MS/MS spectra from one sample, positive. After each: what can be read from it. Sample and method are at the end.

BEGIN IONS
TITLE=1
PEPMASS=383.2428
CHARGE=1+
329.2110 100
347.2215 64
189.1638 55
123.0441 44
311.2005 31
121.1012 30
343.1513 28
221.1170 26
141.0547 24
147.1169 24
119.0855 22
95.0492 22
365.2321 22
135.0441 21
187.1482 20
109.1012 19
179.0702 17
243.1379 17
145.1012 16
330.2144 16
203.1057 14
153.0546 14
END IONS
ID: The ion is C21H35O6+. Likely class: Prenol lipids. Eluted at 3.8 min.
Peaks: 95.0492 C6H7O+ | 109.1012 C8H13+ | 119.0855 C9H11+ | 121.1012 C9H13+ | 123.0441 C7H7O2+ | 135.0441 C8H7O2+ | 141.0547 C7H9O3+ | 145.1012 C11H13+ | 147.1169 C11H15+ | 153.0546 C8H9O3+ | 179.0702 C10H11O3+ | 187.1482 C14H19+ | 189.1638 C14H21+ | 221.1170 C13H17O3+ | 311.2005 C21H27O2+ | 329.2110 C21H29O3+ | 347.2215 C21H31O4+ | 365.2321 C21H33O5+

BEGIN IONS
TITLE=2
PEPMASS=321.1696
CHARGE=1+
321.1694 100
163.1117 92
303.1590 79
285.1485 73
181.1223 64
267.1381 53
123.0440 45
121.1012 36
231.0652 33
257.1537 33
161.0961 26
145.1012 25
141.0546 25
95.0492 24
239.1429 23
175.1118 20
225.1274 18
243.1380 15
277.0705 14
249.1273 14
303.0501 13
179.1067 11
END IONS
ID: C18H25O5+; most likely C18H24O5 as [M+H]+. No structure assigned. Eluted at 3.8 min.
Peaks: 95.0492 C6H7O+ | 121.1012 C9H13+ | 123.0440 C7H7O2+ | 141.0546 C7H9O3+ | 145.1012 C11H13+ | 161.0961 C11H13O+ | 163.1117 C11H15O+ | 175.1118 C12H15O+ | 179.1067 C11H15O2+ | 181.1223 C11H17O2+ | 225.1274 C16H17O+ | 239.1429 C17H19O+ | 243.1380 C16H19O2+ | 249.1273 C18H17O+ | 257.1537 C17H21O2+ | 267.1381 C18H19O2+ | 285.1485 C18H21O3+ | 303.1590 C18H23O4+ | 321.1694 C18H25O5+ (precursor)
Candidates for C18H24O5 [M+H]+, with the chance of each: CC12CCC3C(CCC4(O)C(O)C(=O)C=CC34O)C1CCC2=O (0.04) | Tricycloalternarene L, CC(CCC(=O)O)C1=CCC2(C)OC3=C(CC12)C(=O)CCC3O (0.03) | Tricycloalternarene a, CC(CCC(=O)O)C1=CCC2(C)OC3=C(CC12)C(=O)C(O)CC3 (0.03) | other (0.90)

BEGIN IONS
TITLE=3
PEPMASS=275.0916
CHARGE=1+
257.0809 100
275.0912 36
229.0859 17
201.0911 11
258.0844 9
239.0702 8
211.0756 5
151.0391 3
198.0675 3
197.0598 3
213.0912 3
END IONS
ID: The ion is C15H15O5+. Likely class: Benzopyrans. Eluted at 3.9 min.
Peaks: 201.0911 C13H13O2+ | 211.0756 C14H11O2+ | 229.0859 C14H13O3+ | 239.0702 C15H11O3+ | 257.0809 C15H13O4+ | 275.0912 C15H15O5+ (precursor)

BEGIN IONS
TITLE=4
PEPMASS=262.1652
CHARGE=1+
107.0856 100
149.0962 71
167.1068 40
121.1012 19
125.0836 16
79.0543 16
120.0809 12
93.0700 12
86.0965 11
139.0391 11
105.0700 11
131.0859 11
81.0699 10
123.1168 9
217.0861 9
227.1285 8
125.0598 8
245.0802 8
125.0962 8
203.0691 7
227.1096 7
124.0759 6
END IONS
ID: C12H24NO5+; most likely C12H20O5 as [M+NH4]+. No structure assigned. Eluted at 3.9 min.
Peaks: 79.0543 C6H7+ | 81.0699 C6H9+ | 93.0700 C7H9+ | 105.0700 C8H9+ | 107.0856 C8H11+ | 121.1012 C9H13+ | 123.1168 C9H15+ | 125.0598 C7H9O2+ | 125.0962 C8H13O+ | 131.0859 C10H11+ | 139.0391 C7H7O3+ | 149.0962 C10H13O+ | 167.1068 C10H15O2+ | 227.1285 C12H19O4+

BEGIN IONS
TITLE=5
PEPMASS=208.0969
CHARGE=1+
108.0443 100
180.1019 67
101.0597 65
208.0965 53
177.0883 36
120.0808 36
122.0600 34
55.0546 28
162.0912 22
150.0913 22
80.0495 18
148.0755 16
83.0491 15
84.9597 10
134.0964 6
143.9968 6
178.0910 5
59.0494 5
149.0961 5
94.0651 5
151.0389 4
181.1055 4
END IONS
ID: The ion is C11H14NO3+. Eluted at 3.9 min.
Peaks: 55.0546 C4H7+ | 59.0494 C3H7O+ | 80.0495 C5H6N+ | 83.0491 C5H7O+ | 94.0651 C6H8N+ | 101.0597 C5H9O2+ | 108.0443 C6H6NO+ | 120.0808 C8H10N+ | 122.0600 C7H8NO+ | 134.0964 C9H12N+ | 148.0755 C9H10NO+ | 149.0961 C10H13O+ | 150.0913 C9H12NO+ | 151.0389 C8H7O3+ | 162.0912 C10H12NO+ | 180.1019 C10H14NO2+ | 208.0965 C11H14NO3+ (precursor)

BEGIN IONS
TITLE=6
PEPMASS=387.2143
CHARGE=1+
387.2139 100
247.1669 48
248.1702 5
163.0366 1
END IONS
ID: C21H32NaO5+; most likely C21H32O5 as [M+Na]+. No structure assigned. Eluted at 3.9 min.
Peaks: 247.1669 C14H24NaO2+ | 387.2139 C21H32NaO5+ (precursor)
Candidates for C21H32O5 [M+Na]+, with the chance of each: Talarolutin B, CC1CC(=O)C2=C(O1)OC1(C)CCC3C(C)(C)C(O)CC(O)C3(C)C1C2 (0.22) | Tricycloalternarene 6a, CC(CCC(O)C(C)(C)O)C1=CCC2(C)OC3=C(CC12)C(=O)CCC3O (0.11) | Tricycloalternarene E, CC(CO)CCCC(C)C1=CCC2(C)OC3=C(CC12O)C(=O)C(O)CC3 (0.11) | Tricycloalternarene 6b, CC(CCC(O)C(C)(C)O)C1=CCC2(C)OC3=C(CC12)C(=O)C(O)CC3 (0.08) | other (0.48)

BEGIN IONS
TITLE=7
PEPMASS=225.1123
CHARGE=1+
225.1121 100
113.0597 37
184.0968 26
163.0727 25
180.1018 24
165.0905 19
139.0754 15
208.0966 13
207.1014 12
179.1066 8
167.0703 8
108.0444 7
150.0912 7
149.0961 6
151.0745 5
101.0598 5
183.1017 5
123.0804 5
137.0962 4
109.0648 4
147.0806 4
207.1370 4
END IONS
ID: The ion is C12H17O4+. Eluted at 3.9 min.
Peaks: 101.0598 C5H9O2+ | 109.0648 C7H9O+ | 113.0597 C6H9O2+ | 123.0804 C8H11O+ | 137.0962 C9H13O+ | 139.0754 C8H11O2+ | 147.0806 C10H11O+ | 149.0961 C10H13O+ | 151.0745 C9H11O2+ | 165.0905 C10H13O2+ | 167.0703 C9H11O3+ | 179.1066 C11H15O2+ | 183.1017 C10H15O3+ | 207.1014 C12H15O3+ | 225.1121 C12H17O4+ (precursor)

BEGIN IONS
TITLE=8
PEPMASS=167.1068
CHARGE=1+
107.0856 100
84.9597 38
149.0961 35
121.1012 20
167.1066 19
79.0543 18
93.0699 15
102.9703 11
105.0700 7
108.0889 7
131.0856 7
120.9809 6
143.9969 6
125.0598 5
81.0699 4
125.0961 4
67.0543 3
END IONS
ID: The ion is C10H15O2+. Eluted at 3.9 min.
Peaks: 79.0543 C6H7+ | 81.0699 C6H9+ | 93.0699 C7H9+ | 105.0700 C8H9+ | 107.0856 C8H11+ | 121.1012 C9H13+ | 125.0598 C7H9O2+ | 131.0856 C10H11+ | 149.0961 C10H13O+ | 167.1066 C10H15O2+ (precursor)

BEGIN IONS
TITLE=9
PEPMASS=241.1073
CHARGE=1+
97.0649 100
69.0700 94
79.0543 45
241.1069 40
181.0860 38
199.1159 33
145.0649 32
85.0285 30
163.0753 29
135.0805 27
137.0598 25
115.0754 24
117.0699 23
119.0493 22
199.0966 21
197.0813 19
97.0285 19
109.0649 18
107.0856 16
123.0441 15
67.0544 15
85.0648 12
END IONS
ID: C12H17O5+; most likely C12H16O5 as [M+H]+. No structure assigned. Eluted at 3.9 min.
Peaks: 67.0544 C5H7+ | 69.0700 C5H9+ | 79.0543 C6H7+ | 85.0285 C4H5O2+ | 85.0648 C5H9O+ | 97.0285 C5H5O2+ | 97.0649 C6H9O+ | 107.0856 C8H11+ | 109.0649 C7H9O+ | 115.0754 C6H11O2+ | 117.0699 C9H9+ | 119.0493 C8H7O+ | 123.0441 C7H7O2+ | 135.0805 C9H11O+ | 137.0598 C8H9O2+ | 145.0649 C10H9O+ | 163.0753 C10H11O2+ | 181.0860 C10H13O3+ | 197.0813 C10H13O4+ | 199.0966 C10H15O4+ | 241.1069 C12H17O5+ (precursor)
Candidates for C12H16O5 [M+H]+, with the chance of each: CC(=O)OC1CCC(C)OC(=O)C=CC2OC21 (0.10) | Modiolide E, CC(=O)OC1C=CC(O)C=CC(=O)OC(C)C1 (0.03) | other (0.87)

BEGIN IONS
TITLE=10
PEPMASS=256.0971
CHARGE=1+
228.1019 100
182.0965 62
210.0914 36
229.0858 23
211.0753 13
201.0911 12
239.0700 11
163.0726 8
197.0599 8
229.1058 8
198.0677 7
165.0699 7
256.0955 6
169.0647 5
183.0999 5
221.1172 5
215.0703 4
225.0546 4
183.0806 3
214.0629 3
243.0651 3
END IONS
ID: The ion is C15H14NO3+. Eluted at 3.9 min.
Peaks: 165.0699 C13H9+ | 169.0647 C12H9O+ | 182.0965 C13H12N+ | 197.0599 C13H9O2+ | 201.0911 C13H13O2+ | 210.0914 C14H12NO+ | 211.0753 C14H11O2+ | 215.0703 C13H11O3+ | 228.1019 C14H14NO2+ | 229.0858 C14H13O3+ | 239.0700 C15H11O3+ | 256.0955 C15H14NO3+ (precursor)

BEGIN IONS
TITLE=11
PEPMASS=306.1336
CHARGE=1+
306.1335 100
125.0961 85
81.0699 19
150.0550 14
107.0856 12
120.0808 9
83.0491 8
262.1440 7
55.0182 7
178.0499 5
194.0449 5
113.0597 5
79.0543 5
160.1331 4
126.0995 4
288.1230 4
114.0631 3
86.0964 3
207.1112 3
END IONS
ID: The ion is C16H20NO5+. Eluted at 4.0 min.
Peaks: 55.0182 C3H3O+ | 79.0543 C6H7+ | 81.0699 C6H9+ | 83.0491 C5H7O+ | 107.0856 C8H11+ | 113.0597 C6H9O2+ | 120.0808 C8H10N+ | 125.0961 C8H13O+ | 150.0550 C8H8NO2+ | 178.0499 C9H8NO3+ | 194.0449 C9H8NO4+ | 262.1440 C15H20NO3+ | 288.1230 C16H18NO4+ | 306.1335 C16H20NO5+ (precursor)

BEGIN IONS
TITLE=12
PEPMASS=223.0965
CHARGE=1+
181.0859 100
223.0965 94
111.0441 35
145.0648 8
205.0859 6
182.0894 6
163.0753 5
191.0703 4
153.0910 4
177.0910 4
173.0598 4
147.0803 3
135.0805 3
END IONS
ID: The ion is C12H15O4+. Eluted at 4.0 min.
Peaks: 111.0441 C6H7O2+ | 145.0648 C10H9O+ | 153.0910 C9H13O2+ | 163.0753 C10H11O2+ | 181.0859 C10H13O3+ | 191.0703 C11H11O3+ | 205.0859 C12H13O3+ | 223.0965 C12H15O4+ (precursor)

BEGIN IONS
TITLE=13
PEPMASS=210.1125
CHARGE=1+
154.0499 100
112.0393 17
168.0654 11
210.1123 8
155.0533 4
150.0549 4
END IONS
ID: The ion is C11H16NO3+. Eluted at 4.0 min.
Peaks: 112.0393 C5H6NO2+ | 154.0499 C7H8NO3+ | 168.0654 C8H10NO3+ | 210.1123 C11H16NO3+ (precursor)

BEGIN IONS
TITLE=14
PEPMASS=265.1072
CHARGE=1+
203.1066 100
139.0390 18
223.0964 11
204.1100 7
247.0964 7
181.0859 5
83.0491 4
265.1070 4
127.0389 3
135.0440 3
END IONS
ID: C14H17O5+; most likely C14H16O5 as [M+H]+. No structure assigned. Eluted at 4.1 min.
Peaks: 83.0491 C5H7O+ | 139.0390 C7H7O3+ | 181.0859 C10H13O3+ | 203.1066 C13H15O2+ | 223.0964 C12H15O4+ | 247.0964 C14H15O4+ | 265.1070 C14H17O5+ (precursor)
Candidates for C14H16O5 [M+H]+, with the chance of each: Infectopyrone, COc1cc(C(C)=CC(C)=CC(=O)O)oc(=O)c1C (0.20) | COc1cc(C(C)C2OC(=O)C=C2C)oc(=O)c1C (0.04) | COc1cc(=O)oc(C(C)=CC(C)=CC(=O)O)c1C (in silico) (0.03) | other (0.73)

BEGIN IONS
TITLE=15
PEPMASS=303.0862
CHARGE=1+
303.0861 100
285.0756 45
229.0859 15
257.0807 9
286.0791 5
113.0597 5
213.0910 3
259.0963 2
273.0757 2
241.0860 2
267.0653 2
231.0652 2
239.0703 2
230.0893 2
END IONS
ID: C16H15O6+; most likely C16H14O6 as [M+H]+. No structure assigned. Eluted at 4.1 min.
Peaks: 113.0597 C6H9O2+ | 213.0910 C14H13O2+ | 229.0859 C14H13O3+ | 241.0860 C15H13O3+ | 257.0807 C15H13O4+ | 259.0963 C15H15O4+ | 273.0757 C15H13O5+ | 285.0756 C16H13O5+ | 303.0861 C16H15O6+ (precursor)

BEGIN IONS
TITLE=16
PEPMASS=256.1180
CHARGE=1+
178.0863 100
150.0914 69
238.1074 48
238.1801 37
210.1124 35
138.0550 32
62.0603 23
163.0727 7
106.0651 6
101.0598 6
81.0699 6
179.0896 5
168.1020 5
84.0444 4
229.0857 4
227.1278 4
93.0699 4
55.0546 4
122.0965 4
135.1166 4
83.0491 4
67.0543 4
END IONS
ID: C12H18NO5+; most likely C12H17NO5 as [M+H]+. No structure assigned. Eluted at 4.1 min.
Peaks: 62.0603 C2H8NO+ | 81.0699 C6H9+ | 84.0444 C4H6NO+ | 101.0598 C5H9O2+ | 106.0651 C7H8N+ | 138.0550 C7H8NO2+ | 150.0914 C9H12NO+ | 168.1020 C9H14NO2+ | 178.0863 C10H12NO2+ | 210.1124 C11H16NO3+ | 238.1074 C12H16NO4+

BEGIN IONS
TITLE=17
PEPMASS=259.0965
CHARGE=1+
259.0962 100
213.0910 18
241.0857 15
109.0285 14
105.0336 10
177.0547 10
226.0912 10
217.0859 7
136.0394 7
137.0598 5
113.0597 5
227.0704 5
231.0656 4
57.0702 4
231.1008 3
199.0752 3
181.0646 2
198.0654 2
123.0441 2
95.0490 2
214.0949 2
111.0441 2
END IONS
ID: The ion is C15H15O4+. Eluted at 4.1 min.
Peaks: 57.0702 C4H9+ | 95.0490 C6H7O+ | 105.0336 C7H5O+ | 109.0285 C6H5O2+ | 111.0441 C6H7O2+ | 113.0597 C6H9O2+ | 123.0441 C7H7O2+ | 137.0598 C8H9O2+ | 177.0547 C10H9O3+ | 181.0646 C13H9O+ | 199.0752 C13H11O2+ | 213.0910 C14H13O2+ | 217.0859 C13H13O3+ | 227.0704 C14H11O3+ | 231.0656 C13H11O4+ | 231.1008 C14H15O3+ | 241.0857 C15H13O3+ | 259.0962 C15H15O4+ (precursor)

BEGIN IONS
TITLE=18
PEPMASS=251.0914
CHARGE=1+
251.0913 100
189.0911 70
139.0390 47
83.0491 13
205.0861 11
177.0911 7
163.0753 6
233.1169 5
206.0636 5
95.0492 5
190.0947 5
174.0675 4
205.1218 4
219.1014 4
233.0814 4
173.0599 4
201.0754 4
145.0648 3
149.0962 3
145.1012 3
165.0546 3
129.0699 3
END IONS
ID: C13H15O5+; most likely C13H14O5 as [M+H]+. No structure assigned. Eluted at 4.1 min.
Peaks: 83.0491 C5H7O+ | 95.0492 C6H7O+ | 129.0699 C10H9+ | 139.0390 C7H7O3+ | 145.0648 C10H9O+ | 145.1012 C11H13+ | 149.0962 C10H13O+ | 163.0753 C10H11O2+ | 165.0546 C9H9O3+ | 173.0599 C11H9O2+ | 177.0911 C11H13O2+ | 189.0911 C12H13O2+ | 201.0754 C9H13O5+ | 205.0861 C12H13O3+ | 233.0814 C13H13O4+ | 251.0913 C13H15O5+ (precursor)

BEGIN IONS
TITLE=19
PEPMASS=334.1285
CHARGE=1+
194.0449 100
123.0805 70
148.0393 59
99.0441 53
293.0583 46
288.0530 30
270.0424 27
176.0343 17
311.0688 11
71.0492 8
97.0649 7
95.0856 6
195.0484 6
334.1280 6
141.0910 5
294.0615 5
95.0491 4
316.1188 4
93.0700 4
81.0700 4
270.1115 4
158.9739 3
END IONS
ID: The ion is C17H20NO6+. Eluted at 4.1 min.
Peaks: 71.0492 C4H7O+ | 95.0491 C6H7O+ | 95.0856 C7H11+ | 97.0649 C6H9O+ | 99.0441 C5H7O2+ | 123.0805 C8H11O+ | 141.0910 C8H13O2+ | 148.0393 C8H6NO2+ | 176.0343 C9H6NO3+ | 194.0449 C9H8NO4+ | 316.1188 C17H18NO5+ | 334.1280 C17H20NO6+ (precursor)

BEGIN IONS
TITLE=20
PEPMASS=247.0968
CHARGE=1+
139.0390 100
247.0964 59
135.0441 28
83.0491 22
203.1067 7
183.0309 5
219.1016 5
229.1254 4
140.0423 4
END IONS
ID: The ion is C14H15O4+. Eluted at 4.1 min.
Peaks: 83.0491 C5H7O+ | 135.0441 C8H7O2+ | 139.0390 C7H7O3+ | 203.1067 C13H15O2+ | 219.1016 C13H15O3+ | 247.0964 C14H15O4+ (precursor)
Candidates, with the chance of each: COc1cc(-c2c(C)cccc2O)oc(=O)c1C as [M+H]+ (in silico) (0.07) | Infectopyrone, COc1cc(C(C)=CC(C)=CC(=O)O)oc(=O)c1C as [M+H-H2O]+ (0.06) | COc1cc(=O)oc(C=CC=CC=CC=O)c1C as [M+H]+ (in silico) (0.03) | other (0.84)

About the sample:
Species: Alternaria
Instrument: Q Exactive
Sample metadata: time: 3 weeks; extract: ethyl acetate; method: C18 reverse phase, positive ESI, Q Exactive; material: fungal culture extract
Study: Chemical and Genetic Fungal Diversity
